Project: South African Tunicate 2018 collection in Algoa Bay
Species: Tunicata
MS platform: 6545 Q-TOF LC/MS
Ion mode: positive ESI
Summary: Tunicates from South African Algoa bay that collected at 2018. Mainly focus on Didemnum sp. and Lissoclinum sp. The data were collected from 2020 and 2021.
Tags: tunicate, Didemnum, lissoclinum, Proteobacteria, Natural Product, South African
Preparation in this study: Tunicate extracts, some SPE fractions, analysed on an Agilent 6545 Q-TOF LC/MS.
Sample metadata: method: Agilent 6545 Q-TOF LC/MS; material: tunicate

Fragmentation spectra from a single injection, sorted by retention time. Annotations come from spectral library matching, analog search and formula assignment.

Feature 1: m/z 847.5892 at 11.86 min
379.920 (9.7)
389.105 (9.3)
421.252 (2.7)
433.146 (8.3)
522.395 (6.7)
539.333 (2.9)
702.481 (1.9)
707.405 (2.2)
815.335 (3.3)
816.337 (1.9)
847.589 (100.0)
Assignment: Unknown.

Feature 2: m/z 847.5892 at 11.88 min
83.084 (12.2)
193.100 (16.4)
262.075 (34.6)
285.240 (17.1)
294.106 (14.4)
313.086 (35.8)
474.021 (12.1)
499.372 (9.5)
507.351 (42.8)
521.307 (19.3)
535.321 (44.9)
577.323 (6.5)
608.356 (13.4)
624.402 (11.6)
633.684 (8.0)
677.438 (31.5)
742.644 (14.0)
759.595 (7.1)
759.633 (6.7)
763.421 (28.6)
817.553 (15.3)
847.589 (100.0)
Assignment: Unassigned.

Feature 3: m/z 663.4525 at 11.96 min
57.069 (6.5)
277.066 (4.4)
439.200 (6.8)
495.263 (32.8) <C30H40O4P+>
496.268 (11.7)
551.326 (54.3) <C34H48O4P+>
552.330 (35.6)
553.341 (6.9)
603.336 (4.7)
607.390 (100.0) <C38H56O4P+>
608.392 (62.6)
609.405 (8.0)
663.454 (80.7) <C42H64O4P+ (precursor)>
Assignment: Level 2: Tris(2,4-di-tert-butylphenyl)phosphate | C42H63O4P | [M+H]+ | CC(C)(C)c1ccc(OP(=O)(Oc2ccc(C(C)(C)C)cc2C(C)(C)C)Oc2ccc(C(C)(C)C)cc2C(C)(C)C)c(C(C)(C)C)c1

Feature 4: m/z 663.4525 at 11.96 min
57.070 (100.0) <C4H9+>
147.118 (8.7) <C11H15+>
251.044 (9.1)
252.045 (5.7)
327.077 (66.6) <C18H16O4P+>
328.081 (11.9)
329.081 (4.0)
383.140 (58.1) <C22H24O4P+>
384.145 (15.6)
385.146 (12.9)
439.202 (14.4) <C26H32O4P+>
440.205 (7.6)
Assignment: C42H64O4P+; most likely C42H63O4P as [M+H]+. No structure assigned.
Structure candidates for C42H63O4P [M+H]+, most likely first: Tris(2,4-di-tert-butylphenyl)phosphate, CC(C)(C)c1ccc(OP(=O)(Oc2ccc(C(C)(C)C)cc2C(C)(C)C)Oc2ccc(C(C)(C)C)cc2C(C)(C)C)c(C(C)(C)C)c1: 46%; tris[2-(2,4,4-trimethylpentan-2-yl)phenyl] phosphate, CC(C)(C)CC(C)(C)c1ccccc1OP(=O)(Oc1ccccc1C(C)(C)CC(C)(C)C)Oc1ccccc1C(C)(C)CC(C)(C)C: 5%; other: 49%

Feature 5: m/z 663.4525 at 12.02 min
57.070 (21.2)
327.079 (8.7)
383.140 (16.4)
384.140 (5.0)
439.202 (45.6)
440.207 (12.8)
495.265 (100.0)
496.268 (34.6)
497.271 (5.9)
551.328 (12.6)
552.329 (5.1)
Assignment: Unassigned.

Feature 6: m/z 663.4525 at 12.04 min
57.070 (100.0) <C4H9+>
147.117 (6.2) <C11H15+>
148.119 (6.5)
251.046 (7.1) <C12H12O4P+>
252.048 (5.6)
327.077 (68.6) <C18H16O4P+>
328.079 (24.6)
383.139 (66.4) <C22H24O4P+>
384.143 (10.6)
439.202 (19.5) <C26H32O4P+>
440.200 (10.9)
496.270 (6.1)
Assignment: C42H64O4P+; most likely C42H63O4P as [M+H]+. No structure assigned.
Structure candidates for C42H63O4P [M+H]+, most likely first: Tris(2,4-di-tert-butylphenyl)phosphate, CC(C)(C)c1ccc(OP(=O)(Oc2ccc(C(C)(C)C)cc2C(C)(C)C)Oc2ccc(C(C)(C)C)cc2C(C)(C)C)c(C(C)(C)C)c1: 46%; tris[2-(2,4,4-trimethylpentan-2-yl)phenyl] phosphate, CC(C)(C)CC(C)(C)c1ccccc1OP(=O)(Oc1ccccc1C(C)(C)CC(C)(C)C)Oc1ccccc1C(C)(C)CC(C)(C)C: 5%; other: 49%

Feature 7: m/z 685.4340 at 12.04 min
71.085 (13.0) <C5H11+>
73.027 (38.2)
81.070 (100.0) <C6H9+>
85.101 (49.7) <C6H13+>
89.023 (52.0)
89.057 (24.5)
113.058 (40.4)
185.078 (12.5)
199.027 (49.8)
309.362 (7.5)
Assignment: Ion formula C42H63NaO4P+; adduct and structure open. Another ion of the same compound would help confirm this.

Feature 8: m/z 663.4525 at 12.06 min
57.033 (5.4) <C3H5O+>
57.070 (57.2) <C4H9+>
58.072 (5.1)
147.115 (4.4)
251.048 (6.0)
307.109 (7.3) <C16H20O4P+>
327.076 (100.0) <C18H16O4P+>
328.085 (17.8) <C18H17O4P+•>
383.140 (52.3) <C22H24O4P+>
384.142 (8.7)
439.203 (27.6) <C26H32O4P+>
440.211 (6.0)
495.264 (10.3) <C30H40O4P+>
Assignment: C42H64O4P+; most likely C42H63O4P as [M+H]+. No structure assigned.
Structure candidates for C42H63O4P [M+H]+, most likely first: Tris(2,4-di-tert-butylphenyl)phosphate, CC(C)(C)c1ccc(OP(=O)(Oc2ccc(C(C)(C)C)cc2C(C)(C)C)Oc2ccc(C(C)(C)C)cc2C(C)(C)C)c(C(C)(C)C)c1: 47%; tris[2-(2,4,4-trimethylpentan-2-yl)phenyl] phosphate, CC(C)(C)CC(C)(C)c1ccccc1OP(=O)(Oc1ccccc1C(C)(C)CC(C)(C)C)Oc1ccccc1C(C)(C)CC(C)(C)C: 5%; other: 48%

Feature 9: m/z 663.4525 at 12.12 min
57.070 (100.0) <C4H9+>
69.071 (26.2) <C5H9+>
109.099 (23.1)
125.934 (4.9)
147.114 (10.4)
327.078 (85.2) <C18H16O4P+>
383.140 (65.0) <C22H24O4P+>
384.145 (13.9)
439.200 (22.3)
439.511 (6.1)
496.264 (22.8)
Assignment: C42H64O4P+; most likely C42H63O4P as [M+H]+. No structure assigned.
Structure candidates for C42H63O4P [M+H]+, most likely first: Tris(2,4-di-tert-butylphenyl)phosphate, CC(C)(C)c1ccc(OP(=O)(Oc2ccc(C(C)(C)C)cc2C(C)(C)C)Oc2ccc(C(C)(C)C)cc2C(C)(C)C)c(C(C)(C)C)c1: 45%; tris[2-(2,4,4-trimethylpentan-2-yl)phenyl] phosphate, CC(C)(C)CC(C)(C)c1ccccc1OP(=O)(Oc1ccccc1C(C)(C)CC(C)(C)C)Oc1ccccc1C(C)(C)CC(C)(C)C: 5%; other: 50%

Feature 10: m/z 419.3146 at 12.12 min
55.055 (80.4) <C4H7+>
55.083 (5.0)
57.069 (62.2) <C4H9+>
65.038 (29.2) <C5H5+>
67.052 (53.6)
69.070 (36.9) <C5H9+>
71.087 (40.6)
85.033 (13.2)
89.059 (31.1)
149.024 (100.0) <C8H5O3+>
Assignment: C26H43O4+; most likely C26H42O4 as [M+H]+. No structure assigned.
Structure candidates for C26H42O4 [M+H]+, most likely first: Diisononyl phthalate, CC(C)CCCCCCOC(=O)c1ccccc1C(=O)OCCCCCCC(C)C: 30%; Octyl decyl phthalate, CCCCCCCCCCOC(=O)c1ccccc1C(=O)OCCCCCCCC: 5%; Dinonyl phthalate, CCCCCCCCCOC(=O)c1ccccc1C(=O)OCCCCCCCCC: 3%; other: 62%

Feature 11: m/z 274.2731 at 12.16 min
57.071 (28.0) <C4H9+>
149.020 (10.0)
212.231 (38.9)
256.263 (58.6) <C16H34NO+>
274.273 (100.0) <C16H36NO2+ (precursor)>
Assignment: Ion formula C16H36NO2+; adduct and structure open.

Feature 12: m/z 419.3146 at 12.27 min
57.070 (60.9) <C4H9+>
58.072 (38.6)
71.085 (100.0) <C5H11+>
85.100 (4.4)
89.058 (47.0)
149.020 (28.2)
233.085 (28.5)
Assignment: Ion formula C26H43O4+; adduct and structure open.
Structure candidates for C26H42O4 [M+H]+, most likely first: Bis(3,5,5-trimethylhexyl) phthalate, CC(CCOC(=O)c1ccccc1C(=O)OCCC(C)CC(C)(C)C)CC(C)(C)C: 27%; Diisononyl phthalate, CC(C)CCCCCCOC(=O)c1ccccc1C(=O)OCCCCCCC(C)C: 18%; other: 55%

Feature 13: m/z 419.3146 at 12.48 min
57.070 (20.5) <C4H9+>
71.085 (100.0) <C5H11+>
85.100 (14.8) <C6H13+>
93.034 (6.5)
121.027 (9.5)
149.023 (22.3) <C8H5O3+>
150.027 (4.2)
Assignment: [M+H]+, C26H42O4, c1ccc(C(=O)OCCCCCCC(C)C)c(C(=O)OCCCCCCC(C)C)c1, Diisononyl phthalate [level 2] No standard was run, so an isomer is possible.

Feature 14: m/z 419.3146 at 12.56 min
57.070 (36.0) <C4H9+>
58.073 (39.2)
65.039 (100.0) <C5H5+>
121.027 (28.6)
319.115 (6.5)
378.314 (5.8)
Assignment: C26H43O4+; most likely C26H42O4 as [M+H]+. No structure assigned. Class: Benzene and substituted derivatives.
Structure candidates for C26H42O4 [M+H]+, most likely first: Diisononyl phthalate, CC(C)CCCCCCOC(=O)c1ccccc1C(=O)OCCCCCCC(C)C: 29%; Octyl decyl phthalate, CCCCCCCCCCOC(=O)c1ccccc1C(=O)OCCCCCCCC: 9%; CC(C)CCCCCCCCOC(=O)c1ccccc1C(=O)OCCCCC(C)C: 7%; CC(C)CCCCCCCOC(=O)c1ccccc1C(=O)OCCCCCC(C)C: 6%; Bis(3,5,5-trimethylhexyl) phthalate, CC(CCOC(=O)c1ccccc1C(=O)OCCC(C)CC(C)(C)C)CC(C)(C)C: 5%; other: 44%

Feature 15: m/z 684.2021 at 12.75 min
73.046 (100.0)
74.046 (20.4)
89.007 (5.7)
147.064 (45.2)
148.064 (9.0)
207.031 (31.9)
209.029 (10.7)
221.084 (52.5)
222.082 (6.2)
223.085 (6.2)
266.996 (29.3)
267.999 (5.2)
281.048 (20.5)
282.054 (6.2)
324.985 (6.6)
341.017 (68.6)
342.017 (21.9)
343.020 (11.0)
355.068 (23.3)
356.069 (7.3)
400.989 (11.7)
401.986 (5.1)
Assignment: Unknown.

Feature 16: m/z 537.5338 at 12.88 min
55.055 (9.5) <C4H7+>
57.069 (31.8) <C4H9+>
61.074 (14.2)
69.069 (4.4) <C5H9+>
71.084 (4.2)
72.044 (11.2) <C3H6NO+>
81.070 (4.1) <C6H9+>
84.067 (4.1)
89.059 (7.0)
95.086 (7.6) <C7H11+>
98.082 (5.4)
135.116 (5.2) <C10H15+>
148.111 (4.8)
188.141 (6.1)
281.293 (14.7)
282.278 (100.0) <C18H36NO+>
283.282 (18.8)
Assignment: Ion formula C34H69N2O2+; adduct and structure open.

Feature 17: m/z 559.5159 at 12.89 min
123.038 (4.3)
149.131 (7.3)
175.113 (1.2)
255.230 (5.9)
269.253 (3.4)
270.243 (10.8) <C16H32NO2+>
559.516 (100.0) <C34H68N2NaO2+ (precursor)>
Assignment: C34H68N2NaO2+; most likely C34H68N2O2 as [M+Na]+. No structure assigned. Another ion of the same compound would help confirm this.

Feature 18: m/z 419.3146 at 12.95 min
57.069 (38.5) <C4H9+>
67.053 (34.8) <C5H7+>
71.086 (100.0) <C5H11+>
121.027 (23.3)
122.028 (25.1)
149.022 (85.4) <C8H5O3+>
151.098 (34.8)
236.136 (13.5)
363.148 (33.7)
385.137 (28.4)
Assignment: C26H43O4+; most likely C26H42O4 as [M+H]+. No structure assigned.
Structure candidates for C26H42O4 [M+H]+, most likely first: Diisononyl phthalate, CC(C)CCCCCCOC(=O)c1ccccc1C(=O)OCCCCCCC(C)C: 30%; Octyl decyl phthalate, CCCCCCCCCCOC(=O)c1ccccc1C(=O)OCCCCCCCC: 5%; CC(C)CCCCCCCCOC(=O)c1ccccc1C(=O)OCCCCC(C)C: 3%; other: 62%

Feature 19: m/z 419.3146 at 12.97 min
57.070 (28.1) <C4H9+>
71.086 (100.0) <C5H11+>
85.100 (23.5)
89.059 (15.0)
121.027 (11.4)
127.150 (7.3)
149.023 (49.8) <C8H5O3+>
150.027 (9.1)
Assignment: Putatively Diisononyl phthalate (C26H42O4, [M+H]+): CC(C)CCCCCCOC(=O)c1ccccc1C(=O)OCCCCCCC(C)C A positional isomer or stereoisomer could give the same spectrum.

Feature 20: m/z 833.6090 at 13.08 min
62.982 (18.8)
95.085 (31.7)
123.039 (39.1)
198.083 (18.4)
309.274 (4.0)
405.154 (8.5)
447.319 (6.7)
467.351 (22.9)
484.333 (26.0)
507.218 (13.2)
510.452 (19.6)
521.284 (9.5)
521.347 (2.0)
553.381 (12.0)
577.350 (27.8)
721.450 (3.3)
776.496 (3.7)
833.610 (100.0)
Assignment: No confident match or formula.
